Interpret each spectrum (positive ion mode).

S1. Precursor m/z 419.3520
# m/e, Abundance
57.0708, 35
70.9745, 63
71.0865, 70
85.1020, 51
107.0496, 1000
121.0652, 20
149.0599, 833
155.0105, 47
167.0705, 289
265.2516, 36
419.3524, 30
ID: The ion is C27H47O3+. Likely class: Fatty Acyls. Possibly formed in the source. Estimated probability 1.00. RT = 25.1 min.
Peak formulas, by exact mass: m/z 71.0865 C5H11+ | m/z 85.1020 C6H13+ | m/z 107.0496 C7H7O+ | m/z 149.0599 C9H9O2+ | m/z 167.0705 C9H11O3+ | m/z 419.3524 precursor

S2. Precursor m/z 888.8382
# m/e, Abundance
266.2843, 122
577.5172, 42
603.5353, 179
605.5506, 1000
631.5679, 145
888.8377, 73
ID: Ion C57H110NO5+, likely [M+NH4]+ of C57H106O5; structure open. Likely class: Glycerolipids. Estimated probability 0.92. RT = 24.2 min.
Peak formulas, by exact mass: m/z 266.2843 C18H36N+ | m/z 577.5172 C37H69O4+ | m/z 603.5353 C39H71O4+ | m/z 605.5506 C39H73O4+ | m/z 631.5679 C41H75O4+ | m/z 888.8377 precursor

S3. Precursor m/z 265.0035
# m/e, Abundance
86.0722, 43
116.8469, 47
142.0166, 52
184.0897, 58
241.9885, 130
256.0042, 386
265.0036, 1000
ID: No annotation. RT = 24.3 min

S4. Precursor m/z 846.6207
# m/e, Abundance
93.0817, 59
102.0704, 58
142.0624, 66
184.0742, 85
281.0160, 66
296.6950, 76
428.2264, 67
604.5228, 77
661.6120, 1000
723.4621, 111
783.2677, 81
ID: [M+H]+ of PS 40:1, C46H88NO10P (rule-based lipid annotation). RT = 24.1 min.
Peak formulas, by exact mass: m/z 142.0624 C3H13NO3P+

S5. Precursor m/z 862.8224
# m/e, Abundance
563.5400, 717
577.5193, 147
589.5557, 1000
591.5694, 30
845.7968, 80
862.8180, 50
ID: Best ion formula, uncertain: C55H108NO5+. RT = 24.0 min.
Peak formulas, by exact mass: m/z 563.5400 C37H71O3+ | m/z 577.5193 C37H69O4+ | m/z 589.5557 C39H73O3+ | m/z 845.7968 C55H105O5+ (loss of NH3) | m/z 862.8180 precursor

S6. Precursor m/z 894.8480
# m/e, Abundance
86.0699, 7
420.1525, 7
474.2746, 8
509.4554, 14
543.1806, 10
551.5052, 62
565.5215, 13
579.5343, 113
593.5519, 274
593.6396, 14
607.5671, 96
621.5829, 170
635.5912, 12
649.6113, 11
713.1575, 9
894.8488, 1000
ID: [M+NH4]+ of TG 53:0, C56H108O6 (rule-based lipid annotation). RT = 24.3 min.
Peak formulas, by exact mass: m/z 509.4554 C32H61O4+ | m/z 551.5052 C35H67O4+ | m/z 565.5215 C36H69O4+ | m/z 579.5343 C37H71O4+ | m/z 593.5519 C38H73O4+ | m/z 607.5671 C39H75O4+ | m/z 621.5829 C40H77O4+ | m/z 894.8488 precursor

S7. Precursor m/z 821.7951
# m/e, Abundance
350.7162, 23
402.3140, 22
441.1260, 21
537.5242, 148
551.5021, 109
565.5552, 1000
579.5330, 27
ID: Best ion formula, uncertain: C53H105O5+. RT = 24.4 min.
Peak formulas, by exact mass: m/z 537.5242 C35H69O3+ | m/z 551.5021 C35H67O4+ | m/z 565.5552 C37H73O3+

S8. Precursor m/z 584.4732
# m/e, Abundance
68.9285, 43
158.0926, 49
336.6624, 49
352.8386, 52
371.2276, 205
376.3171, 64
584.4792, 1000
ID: Unknown. RT = 27.4 min

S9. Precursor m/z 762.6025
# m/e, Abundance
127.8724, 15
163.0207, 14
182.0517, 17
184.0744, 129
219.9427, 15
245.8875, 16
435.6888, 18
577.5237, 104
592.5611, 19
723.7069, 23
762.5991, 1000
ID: phosphatidylcholine; PC 34:0; C42H84NO8P; [M+H]+. RT = 27.5 min.
Peak formulas, by exact mass: m/z 577.5237 C37H69O4+ | m/z 762.5991 precursor

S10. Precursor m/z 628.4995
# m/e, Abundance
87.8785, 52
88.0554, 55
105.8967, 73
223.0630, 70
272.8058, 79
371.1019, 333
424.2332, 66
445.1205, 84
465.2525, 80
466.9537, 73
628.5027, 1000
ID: No confident match or formula. RT = 26.7 min

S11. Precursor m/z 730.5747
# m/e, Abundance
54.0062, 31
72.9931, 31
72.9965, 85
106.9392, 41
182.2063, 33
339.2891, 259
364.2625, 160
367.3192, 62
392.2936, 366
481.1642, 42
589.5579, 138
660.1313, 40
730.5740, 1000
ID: Ion C41H81NO7P+, likely [M+H]+ of C41H80NO7P; structure open. Likely class: Glycerophospholipids. Estimated probability 0.98. RT = 24.2 min.
Peak formulas, by exact mass: m/z 72.9931 C2HO3+ | m/z 339.2891 C21H39O3+ | m/z 367.3192 C23H43O3+ | m/z 589.5579 C39H73O3+ | m/z 730.5740 precursor

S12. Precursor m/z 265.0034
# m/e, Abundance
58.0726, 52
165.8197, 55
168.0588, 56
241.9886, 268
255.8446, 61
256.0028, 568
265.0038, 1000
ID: Not annotated. RT = 24.9 min

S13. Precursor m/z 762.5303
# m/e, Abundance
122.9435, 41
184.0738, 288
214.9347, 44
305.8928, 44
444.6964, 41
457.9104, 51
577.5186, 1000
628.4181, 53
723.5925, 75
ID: [M+H]+ of PS 34:1, C40H76NO10P (rule-based lipid annotation). RT = 28.6 min.
Peak formulas, by exact mass: m/z 577.5186 C37H69O4+ | m/z 628.4181 C30H63NO10P+

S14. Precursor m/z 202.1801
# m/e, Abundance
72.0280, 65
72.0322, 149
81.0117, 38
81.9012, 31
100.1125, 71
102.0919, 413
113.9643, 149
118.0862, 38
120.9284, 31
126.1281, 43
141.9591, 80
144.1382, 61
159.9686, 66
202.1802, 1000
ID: The ion is C11H24NO2+. Estimated probability 0.99. RT = 25.0 min.
Peak formulas, by exact mass: m/z 100.1125 C6H14N+ | m/z 102.0919 C5H12NO+ | m/z 118.0862 C5H12NO2+ (loss of C6H12) | m/z 126.1281 C8H16N+ (loss of C3H8O2) | m/z 144.1382 C8H18NO+ (loss of C3H6O) | m/z 202.1802 precursor
Chance of each structure: Cyclohexyl isovalerate, CC(C)CC(=O)OC1CCCCC1 as [M+NH4]+: 18% | 4-Hydroxy-1-(2-hydroxyethyl)-2,2,6,6-tetramethylpiperidine, CC1(C)CC(O)CC(C)(C)N1CCO as [M+H]+: 4% | 2-Hexenyl 2-methylbutyrate, CCCC=CCOC(=O)C(C)CC as [M+NH4]+: 3% | something else: 75%

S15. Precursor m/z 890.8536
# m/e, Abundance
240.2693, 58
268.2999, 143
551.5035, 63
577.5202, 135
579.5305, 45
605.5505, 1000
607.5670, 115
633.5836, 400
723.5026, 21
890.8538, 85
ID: Best ion formula, uncertain: C57H112NO5+. RT = 24.7 min.
Peak formulas, by exact mass: m/z 240.2693 C16H34N+ | m/z 268.2999 C18H38N+ | m/z 551.5035 C35H67O4+ | m/z 577.5202 C37H69O4+ | m/z 579.5305 C37H71O4+ | m/z 605.5505 C39H73O4+ | m/z 607.5670 C39H75O4+ | m/z 633.5836 C41H77O4+ | m/z 890.8538 precursor

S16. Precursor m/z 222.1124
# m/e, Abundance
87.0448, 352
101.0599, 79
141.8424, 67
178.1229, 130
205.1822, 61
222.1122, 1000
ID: Ion C12H16NO3+, likely [M+H]+ of C12H15NO3; structure open. Estimated probability 0.91. RT = 28.4 min.
Peak formulas, by exact mass: m/z 87.0448 C4H7O2+ | m/z 101.0599 C5H9O2+ | m/z 178.1229 C11H16NO+ (loss of CO2) | m/z 222.1122 precursor

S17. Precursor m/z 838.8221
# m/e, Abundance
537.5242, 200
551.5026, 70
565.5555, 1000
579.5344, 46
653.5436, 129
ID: Best ion formula, uncertain: C53H108NO5+. RT = 24.4 min.
Peak formulas, by exact mass: m/z 537.5242 C35H69O3+ | m/z 565.5555 C37H73O3+

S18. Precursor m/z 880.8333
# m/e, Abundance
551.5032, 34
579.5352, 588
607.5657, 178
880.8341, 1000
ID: triacylglycerol; TG 52:0; C55H106O6; [M+NH4]+. Only the total of carbons and double bonds is known. RT = 24.2 min.
Peak formulas, by exact mass: m/z 551.5032 C35H67O4+ | m/z 579.5352 C37H71O4+ | m/z 607.5657 C39H75O4+ | m/z 880.8341 precursor

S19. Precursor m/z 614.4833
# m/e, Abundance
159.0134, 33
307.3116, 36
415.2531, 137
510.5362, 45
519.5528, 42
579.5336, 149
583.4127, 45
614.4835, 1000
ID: No confident match or formula. RT = 27.8 min

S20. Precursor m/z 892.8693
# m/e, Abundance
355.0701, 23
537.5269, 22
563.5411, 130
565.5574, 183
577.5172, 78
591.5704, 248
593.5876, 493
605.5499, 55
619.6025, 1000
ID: Best ion formula, uncertain: C57H114NO5+. RT = 24.9 min.
Peak formulas, by exact mass: m/z 563.5411 C37H71O3+ | m/z 565.5574 C37H73O3+ | m/z 591.5704 C39H75O3+ | m/z 593.5876 C39H77O3+ | m/z 619.6025 C41H79O3+

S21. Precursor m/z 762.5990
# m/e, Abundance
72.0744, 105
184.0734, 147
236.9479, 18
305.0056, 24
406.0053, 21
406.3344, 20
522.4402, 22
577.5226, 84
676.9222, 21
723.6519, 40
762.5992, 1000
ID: [M+H]+ of PC 34:0, C42H84NO8P (rule-based lipid annotation). RT = 27.1 min.
Peak formulas, by exact mass: m/z 184.0734 C5H15NO4P+ | m/z 406.3344 C25H44NO3+ | m/z 577.5226 C37H69O4+ | m/z 762.5992 precursor

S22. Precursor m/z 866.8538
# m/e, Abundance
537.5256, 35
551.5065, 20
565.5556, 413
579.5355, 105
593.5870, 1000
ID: Best ion formula, uncertain: C55H112NO5+. RT = 24.9 min.
Peak formulas, by exact mass: m/z 565.5556 C37H73O3+ | m/z 593.5870 C39H77O3+

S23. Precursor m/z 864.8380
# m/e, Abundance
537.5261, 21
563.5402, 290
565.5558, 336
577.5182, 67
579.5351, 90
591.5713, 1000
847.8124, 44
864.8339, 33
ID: Best ion formula, uncertain: C55H110NO5+. RT = 24.4 min.
Peak formulas, by exact mass: m/z 563.5402 C37H71O3+ | m/z 565.5558 C37H73O3+ | m/z 579.5351 C37H71O4+ | m/z 591.5713 C39H75O3+ | m/z 847.8124 C55H107O5+ (loss of NH3) | m/z 864.8339 precursor

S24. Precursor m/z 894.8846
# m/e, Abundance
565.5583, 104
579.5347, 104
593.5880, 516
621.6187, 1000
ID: Best ion formula, uncertain: C57H116NO5+. RT = 25.4 min.
Peak formulas, by exact mass: m/z 565.5583 C37H73O3+ | m/z 593.5880 C39H77O3+ | m/z 621.6187 C41H81O3+

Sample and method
Organism or sample type: Mus musculus
MS platform: Q Exactive
Extract: chloroform lipid extract, 3x diluted
Genotype: wild type
Material: whole brain
Project: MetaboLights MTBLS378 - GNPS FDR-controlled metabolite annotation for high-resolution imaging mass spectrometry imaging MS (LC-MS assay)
